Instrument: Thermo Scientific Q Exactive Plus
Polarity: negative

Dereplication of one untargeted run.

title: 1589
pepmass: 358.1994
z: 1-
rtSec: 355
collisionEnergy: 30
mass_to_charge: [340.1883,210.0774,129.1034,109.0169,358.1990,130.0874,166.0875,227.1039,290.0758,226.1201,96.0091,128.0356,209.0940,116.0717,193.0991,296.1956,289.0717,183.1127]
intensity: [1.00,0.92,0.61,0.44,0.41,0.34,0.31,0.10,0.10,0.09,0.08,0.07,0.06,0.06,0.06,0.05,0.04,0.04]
ion: ["C16H26N3O5- (loss of H2O)","C10H12NO4- (loss of C6H16N2O2)","C6H13N2O-","C5H3NO2-•","precursor","C6H12NO2-","C9H12NO2- (loss of C7H16N2O4)","C10H15N2O4- (loss of C6H13NO2)",null,"C10H16N3O3- (loss of C6H12O3)","C4H2NO2-","C5H6NO3-","C10H13N2O3- (loss of C6H15NO3)","C5H10NO2-","C10H13N2O2- (loss of C6H15NO4)",null,null,null]
-> C16H28N3O6-; most likely C16H29N3O6 as [M-H]-. No structure assigned.

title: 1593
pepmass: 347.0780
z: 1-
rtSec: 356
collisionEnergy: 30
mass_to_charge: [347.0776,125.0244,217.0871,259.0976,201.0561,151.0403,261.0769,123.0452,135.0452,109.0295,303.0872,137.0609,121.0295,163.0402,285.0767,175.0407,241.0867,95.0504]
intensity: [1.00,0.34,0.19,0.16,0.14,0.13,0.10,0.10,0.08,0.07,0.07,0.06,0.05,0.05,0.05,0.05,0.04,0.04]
ion: ["precursor","C6H5O3-","C13H13O3- (loss of C4H2O5)","C15H15O4- (loss of C2O4)","C12H9O3- (loss of C5H6O5)","C8H7O3- (loss of C9H8O5)","C14H13O5- (loss of C3H2O3)","C7H7O2-","C8H7O2-","C6H5O2-","C16H15O6- (loss of CO2)","C8H9O2-","C7H5O2-","C9H7O3- (loss of C8H8O5)","C16H13O5- (loss of CH2O3)","C10H7O3- (loss of C7H8O5)","C15H13O3- (loss of C2H2O5)","C6H7O-"]
-> C17H15O8-; most likely C17H16O8 as [M-H]-. No structure assigned.
Ranked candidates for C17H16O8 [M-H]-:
- Dryopteric acid, O=C(O)CC1c2c(O)cc(O)cc2OC(c2ccc(O)c(O)c2)C1O (21%)
- O=C(O)CC1(c2ccc(O)c(O)c2)Oc2cc(O)cc(O)c2CC1O (10%)
- O=C(O)Cc1c(O)cc(O)c2c1OC(c1ccc(O)c(O)c1)C(O)C2 (5%)
- not listed (64%)

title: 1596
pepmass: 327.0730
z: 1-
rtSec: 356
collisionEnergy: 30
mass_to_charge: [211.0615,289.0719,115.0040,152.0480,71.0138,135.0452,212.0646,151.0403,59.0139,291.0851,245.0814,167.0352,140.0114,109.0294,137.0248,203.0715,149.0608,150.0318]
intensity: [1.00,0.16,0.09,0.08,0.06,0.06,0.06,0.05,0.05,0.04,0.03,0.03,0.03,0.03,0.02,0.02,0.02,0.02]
ion: ["C10H11O5- (loss of C4H4O4)",null,"C4H3O4-",null,"C3H3O2-","C8H7O2- (loss of C6H8O7)",null,"C8H7O3- (loss of C6H8O6)","C2H3O2-",null,null,null,null,null,null,null,null,null]
-> C14H15O9-; most likely C14H16O9 as [M-H]-. No structure assigned.

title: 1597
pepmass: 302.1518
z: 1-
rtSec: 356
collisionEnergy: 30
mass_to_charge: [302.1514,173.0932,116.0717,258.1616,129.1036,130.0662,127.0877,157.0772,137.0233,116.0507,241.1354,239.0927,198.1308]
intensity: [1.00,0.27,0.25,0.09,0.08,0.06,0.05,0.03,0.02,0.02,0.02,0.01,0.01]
ion: ["precursor","C7H13N2O3- (loss of C9H7N)","C5H10NO2- (loss of C11H10N2O)","C15H20N3O- (loss of CO2)","C6H13N2O- (loss of C10H7NO2)","C9H8N- (loss of C7H12N2O3)","C6H11N2O- (loss of C10H9NO2)","C10H9N2- (loss of C6H11NO3)",null,"C8H6N- (loss of C8H14N2O3)","C15H17N2O- (loss of CH3NO2)",null,null]
-> Ion formula C16H20N3O3-; adduct and structure open. Class: Carboxylic acids and derivatives.

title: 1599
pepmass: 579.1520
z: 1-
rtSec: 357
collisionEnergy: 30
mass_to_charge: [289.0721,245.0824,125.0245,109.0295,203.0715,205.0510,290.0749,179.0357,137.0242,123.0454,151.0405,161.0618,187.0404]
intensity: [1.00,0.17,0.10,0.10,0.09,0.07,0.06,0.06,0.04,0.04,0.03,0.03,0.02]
ion: ["C15H13O6-","C14H13O4-","C6H5O3-","C6H5O2-","C12H11O3-","C11H9O4-",null,"C9H7O4-","C7H5O3-",null,null,null,null]
-> Ion formula C30H27O12-; adduct and structure open.
